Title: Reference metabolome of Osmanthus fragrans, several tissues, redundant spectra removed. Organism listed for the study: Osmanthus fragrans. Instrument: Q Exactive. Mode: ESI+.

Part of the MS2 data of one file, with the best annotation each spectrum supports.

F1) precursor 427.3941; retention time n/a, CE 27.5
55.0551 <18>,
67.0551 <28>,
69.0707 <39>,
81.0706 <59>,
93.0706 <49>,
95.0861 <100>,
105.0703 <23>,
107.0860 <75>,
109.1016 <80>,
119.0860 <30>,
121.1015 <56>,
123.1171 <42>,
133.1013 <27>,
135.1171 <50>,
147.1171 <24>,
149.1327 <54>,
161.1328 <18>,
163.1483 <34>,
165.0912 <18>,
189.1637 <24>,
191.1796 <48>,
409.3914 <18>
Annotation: Main product ions: 109.1016 C8H13+, 107.0860 C8H11+, 95.0861 C7H11+, 81.0706 C6H9+. C30H51O+; most likely C30H50O as [M+H]+. No structure assigned. Class: Prenol lipids.
Chance of each structure for C30H50O [M+H]+: Friedelin, CC1C(=O)CCC2C1(C)CCC1C2(C)CCC2(C)C3CC(C)(C)CCC3(C)CCC12C: 48%; Germanicol, CC1(C)C=C2C3CCC4C5(C)CCC(O)C(C)(C)C5CCC4(C)C3(C)CCC2(C)CC1: 8%; CC1C(=O)CCC2C1(C)CCC1(C)C3(C)CCC4(C)CCC(C)(C)CC4C3CCC21C: 5%; CC1CC(C)(C)CC2C1CCC1(C)C3CCC4(C)C(C)C(=O)CCC4C3(C)CCC21C: 3%; not listed: 36%

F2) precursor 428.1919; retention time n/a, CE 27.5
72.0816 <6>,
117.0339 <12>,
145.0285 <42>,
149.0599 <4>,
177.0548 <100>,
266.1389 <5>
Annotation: Fragments: 177.0548 C10H9O3+, 145.0285 C9H5O2+. Ion formula C20H30NO9+; adduct and structure open.

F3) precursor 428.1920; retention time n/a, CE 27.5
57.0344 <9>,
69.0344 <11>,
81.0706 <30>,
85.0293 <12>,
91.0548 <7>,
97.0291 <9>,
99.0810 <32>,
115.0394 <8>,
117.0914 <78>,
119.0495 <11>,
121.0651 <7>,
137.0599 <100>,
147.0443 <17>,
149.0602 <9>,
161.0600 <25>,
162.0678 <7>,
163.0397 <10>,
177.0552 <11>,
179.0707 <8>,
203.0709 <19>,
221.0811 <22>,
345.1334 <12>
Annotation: Fragment formulas: 137.0599 C8H9O2+, 117.0914 C6H13O2+, 99.0810 C6H11O+, 81.0706 C6H9+. C20H30NO9+; most likely C20H26O9 as [M+NH4]+. No structure assigned.
Chance of each structure for C20H26O9 [M+NH4]+: COc1cc(C(O)C(CO)Oc2ccc(C(O)C(O)CO)cc2OC)ccc1O: 44%; not listed: 56%

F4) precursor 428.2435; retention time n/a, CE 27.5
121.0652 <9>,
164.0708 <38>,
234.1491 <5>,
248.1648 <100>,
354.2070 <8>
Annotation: Main product ions: 248.1648 C15H22NO2+, 164.0708 C9H10NO2+. Ion formula probably C25H34NO5+.

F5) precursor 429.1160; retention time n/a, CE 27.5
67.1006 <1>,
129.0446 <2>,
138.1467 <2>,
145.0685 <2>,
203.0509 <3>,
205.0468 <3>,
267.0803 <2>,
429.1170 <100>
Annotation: Unassigned.
